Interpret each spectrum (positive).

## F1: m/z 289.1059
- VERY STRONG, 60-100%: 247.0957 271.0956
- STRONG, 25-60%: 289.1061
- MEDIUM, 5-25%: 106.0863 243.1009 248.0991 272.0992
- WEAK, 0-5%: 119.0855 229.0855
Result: Ion C16H17O5+, likely [M+H]+ of C16H16O5; structure open. Estimated probability 0.97. Retention time: 8.2 min.
Chance of each structure for C16H16O5 [M+H]+: COc1cc(O)cc2cc3c(c(O)c12)C(=O)CC(C)(O)C3 0.07 | Torosachrysone, COc1cc(O)c2c(O)c3c(cc2c1)CC(C)(O)CC3=O 0.04 | something else 0.89
Assigned peaks: 289.1061 C16H17O5+ (precursor) | 271.0956 C16H15O4+ (H2O lost) | 247.0957 C14H15O4+ (C2H2O lost) | 243.1009 C15H15O3+ (CH2O2 lost)

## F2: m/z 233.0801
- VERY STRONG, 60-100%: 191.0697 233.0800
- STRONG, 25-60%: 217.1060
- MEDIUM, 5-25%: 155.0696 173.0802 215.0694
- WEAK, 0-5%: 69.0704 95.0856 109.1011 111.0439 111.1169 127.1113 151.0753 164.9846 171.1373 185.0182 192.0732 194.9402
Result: Ion C13H13O4+, likely [M+H]+ of C13H12O4; structure open. Estimated probability 0.92. Retention time: 8.3 min.
Chance of each structure for C13H12O4 [M+H]+: Cassiachromone, CC(=O)Cc1cc(O)cc2oc(C)cc(=O)c12 0.08 | Aloesone, CC(=O)Cc1cc(=O)c2c(C)cc(O)cc2o1 0.04 | something else 0.88
Assigned peaks: 233.0800 C13H13O4+ (precursor) | 215.0694 C13H11O3+ (H2O lost) | 191.0697 C11H11O3+ (C2H2O lost) | 111.0439 C6H7O2+

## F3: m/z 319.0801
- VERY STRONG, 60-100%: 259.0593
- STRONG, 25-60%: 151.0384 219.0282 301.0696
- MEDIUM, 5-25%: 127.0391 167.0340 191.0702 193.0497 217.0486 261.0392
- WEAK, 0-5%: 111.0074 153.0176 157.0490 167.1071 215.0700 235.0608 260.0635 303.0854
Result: Formula C16H14O7, ion [M+H]+. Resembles Octoketide 4b (Cc1cc(O)cc2c1C(=O)CC(O)(Cc1cc(=O)cc(O)o1)O2) but not peak for peak; possibly an isomer. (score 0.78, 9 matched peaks). Retention time: 8.1 min.
Assigned peaks: 301.0696 C16H13O6+ (H2O lost) | 259.0593 C14H11O5+ (C2H4O2 lost) | 217.0486 C12H9O4+ | 193.0497 C10H9O4+ | 191.0702 C11H11O3+ | 153.0176 C7H5O4+ | 151.0384 C8H7O3+ | 127.0391 C6H7O3+ | 111.0074 C5H3O3+

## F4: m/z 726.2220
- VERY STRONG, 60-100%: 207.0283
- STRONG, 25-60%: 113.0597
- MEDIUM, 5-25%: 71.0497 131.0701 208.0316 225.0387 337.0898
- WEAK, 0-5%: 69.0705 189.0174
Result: Ion formula probably C32H40NO18+. Estimated probability 0.51. Retention time: 8.0 min.
Assigned peaks: 337.0898 C16H17O8+ | 225.0387 C10H9O6+ | 207.0283 C10H7O5+ | 131.0701 C6H11O3+ | 113.0597 C6H9O2+ | 71.0497 C4H7O+ | 69.0705 C5H9+

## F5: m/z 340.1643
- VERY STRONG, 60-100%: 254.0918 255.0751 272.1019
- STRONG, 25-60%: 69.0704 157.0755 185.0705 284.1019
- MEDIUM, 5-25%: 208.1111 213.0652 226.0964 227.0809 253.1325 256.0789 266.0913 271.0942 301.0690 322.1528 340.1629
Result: Ion C19H22N3O3+, likely [M+H]+ of C19H21N3O3; structure open. Estimated probability 0.96. Retention time: 8.3 min.
Chance of each structure for C19H21N3O3 [M+H]+: C=CC(C)(C)c1[nH]c2ccccc2c1C=C1NC(=O)C(C)(O)NC1=O 0.16 | Cristatumin A, C=CC(C)(C)c1[nH]c2ccccc2c1C=C1NC(=O)C(CO)NC1=O 0.06 | something else 0.78
Assigned peaks: 340.1629 C19H22N3O3+ (precursor) | 284.1019 C15H14N3O3+ (C4H8 lost) | 272.1019 C14H14N3O3+ (C5H8 lost) | 271.0942 C14H13N3O3+• | 266.0913 C15H12N3O2+ (C4H10O lost) | 255.0751 C14H11N2O3+ (C5H11N lost) | 254.0918 C14H12N3O2+ (C5H10O lost) | 253.1325 C16H17N2O+ (C3H5NO2 lost) | 227.0809 C13H11N2O2+ | 226.0964 C13H12N3O+ | 213.0652 C12H9N2O2+ | 208.1111 C15H14N+ | 185.0705 C11H9N2O+ | 157.0755 C10H9N2+ | 69.0704 C5H9+

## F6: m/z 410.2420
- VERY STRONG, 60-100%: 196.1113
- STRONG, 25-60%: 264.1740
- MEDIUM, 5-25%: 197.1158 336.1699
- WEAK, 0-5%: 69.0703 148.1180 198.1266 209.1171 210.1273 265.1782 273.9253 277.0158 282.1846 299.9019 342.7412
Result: Ion C24H32N3O3+, likely [M+H]+ of C24H31N3O3; structure open. Likely class: Carboxylic acids and derivatives. Estimated probability 0.98. Retention time: 8.3 min.
Assigned peaks: 336.1699 C20H22N3O2+ (C4H10O lost) | 264.1740 C19H22N+ | 210.1273 C15H16N+ | 196.1113 C14H14N+

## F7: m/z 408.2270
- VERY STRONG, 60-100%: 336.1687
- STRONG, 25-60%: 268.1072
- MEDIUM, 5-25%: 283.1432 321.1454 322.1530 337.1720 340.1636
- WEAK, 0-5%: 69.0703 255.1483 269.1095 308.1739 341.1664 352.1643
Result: Ion C24H30N3O3+, likely [M+H]+ of C24H29N3O3; structure open. Estimated probability 0.99. Retention time: 8.6 min.
Chance of each structure for C24H29N3O3 [M+H]+: Variecolorin M, C=CC(C)(C)c1[nH]c2c(CC=C(C)CO)cccc2c1C=C1NC(=O)C(C)NC1=O 0.09 | C=CC(C)(C)c1[nH]c2ccc(CC3OC3(C)C)cc2c1C=C1NC(=O)C(C)NC1=O 0.04 | variecolorin C, C=CC(C)(C)c1[nH]c2ccc(CC(O)C(=C)C)cc2c1C=C1NC(=O)C(C)NC1=O 0.04 | something else 0.83
Assigned peaks: 340.1636 C19H22N3O3+ (C5H8 lost) | 336.1687 C20H22N3O2+ (C4H8O lost) | 322.1530 C19H20N3O2+ (C5H10O lost) | 283.1432 C17H19N2O2+ | 268.1072 C15H14N3O2+

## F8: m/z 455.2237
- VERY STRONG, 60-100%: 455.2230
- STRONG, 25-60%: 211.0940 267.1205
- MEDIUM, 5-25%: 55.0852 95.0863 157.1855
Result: The ion is C21H36NaO9+. Estimated probability 0.94. Retention time: 8.5 min.
Assigned peaks: 455.2230 C21H36NaO9+ (precursor) | 267.1205 C12H20NaO5+ | 211.0940 C9H16NaO4+ | 95.0863 C7H11+

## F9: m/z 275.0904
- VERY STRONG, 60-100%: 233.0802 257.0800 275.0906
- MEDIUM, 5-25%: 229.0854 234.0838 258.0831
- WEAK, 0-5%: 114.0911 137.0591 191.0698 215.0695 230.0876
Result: Ion C15H15O5+, likely [M+H]+ of C15H14O5; structure open. Estimated probability 0.94. Retention time: 8.5 min.
Chance of each structure for C15H14O5 [M+H]+: atrochrysone, CC1(O)CC(=O)c2c(cc3cc(O)cc(O)c3c2O)C1 0.08 | 3,6,9-trihydroxy-3,7-dimethyl-2H-benzo[f]chromen-1-one, Cc1cc(O)cc2c3c(cc(O)c12)OC(C)(O)CC3=O 0.07 | something else 0.85
Assigned peaks: 275.0906 C15H15O5+ (precursor) | 257.0800 C15H13O4+ (H2O lost) | 233.0802 C13H13O4+ (C2H2O lost) | 229.0854 C14H13O3+ (CH2O2 lost)

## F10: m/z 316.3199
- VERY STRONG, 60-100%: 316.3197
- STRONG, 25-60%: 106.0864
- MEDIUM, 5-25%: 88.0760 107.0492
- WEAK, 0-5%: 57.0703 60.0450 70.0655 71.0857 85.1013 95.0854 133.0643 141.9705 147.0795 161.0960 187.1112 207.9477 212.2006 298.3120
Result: The ion is C19H42NO2+. Likely class: Fatty Acyls. Estimated probability 0.95. Retention time: 8.2 min.
Assigned peaks: 316.3197 C19H42NO2+ (precursor) | 85.1013 C6H13+ | 57.0703 C4H9+

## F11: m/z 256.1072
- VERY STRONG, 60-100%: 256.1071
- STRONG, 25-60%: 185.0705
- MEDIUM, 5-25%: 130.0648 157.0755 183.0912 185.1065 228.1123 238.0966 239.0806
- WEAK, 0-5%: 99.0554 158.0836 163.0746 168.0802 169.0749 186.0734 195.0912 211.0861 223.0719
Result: The ion is C14H14N3O2+. Estimated probability 1.00. Retention time: 8.5 min.
Assigned peaks: 256.1071 C14H14N3O2+ (precursor) | 239.0806 C14H11N2O2+ (NH3 lost) | 238.0966 C14H12N3O+ (H2O lost) | 228.1123 C13H14N3O+ (CO lost) | 211.0861 C13H11N2O+ (CH3NO lost) | 195.0912 C13H11N2+ (CH3NO2 lost) | 185.1065 C12H13N2+ (C2HNO2 lost) | 185.0705 C11H9N2O+ (C3H5NO lost) | 183.0912 C12H11N2+ (C2H3NO2 lost) | 169.0749 C11H9N2+ (C3H5NO2 lost) | 163.0746 C10H11O2+ (C4H3N3 lost) | 157.0755 C10H9N2+ (C4H5NO2 lost) | 130.0648 C9H8N+ | 99.0554 C4H7N2O+

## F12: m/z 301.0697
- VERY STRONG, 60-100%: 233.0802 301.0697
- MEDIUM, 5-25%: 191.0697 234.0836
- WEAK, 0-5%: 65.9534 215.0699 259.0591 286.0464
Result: The ion is C16H13O6+. Estimated probability 0.99. Retention time: 8.4 min.
Assigned peaks: 301.0697 C16H13O6+ (precursor) | 259.0591 C14H11O5+ (C2H2O lost)

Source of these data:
The study covers: Bacteria, Fungi
Instrument: Q Exactive Plus
Preparation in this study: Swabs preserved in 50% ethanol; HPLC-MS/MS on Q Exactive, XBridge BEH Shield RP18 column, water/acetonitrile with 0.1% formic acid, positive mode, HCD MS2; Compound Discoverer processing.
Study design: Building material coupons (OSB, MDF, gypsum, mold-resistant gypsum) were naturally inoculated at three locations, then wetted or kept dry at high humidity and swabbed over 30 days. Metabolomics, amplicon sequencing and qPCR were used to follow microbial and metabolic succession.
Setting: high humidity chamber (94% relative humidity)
Material: building material coupon swab
Dataset: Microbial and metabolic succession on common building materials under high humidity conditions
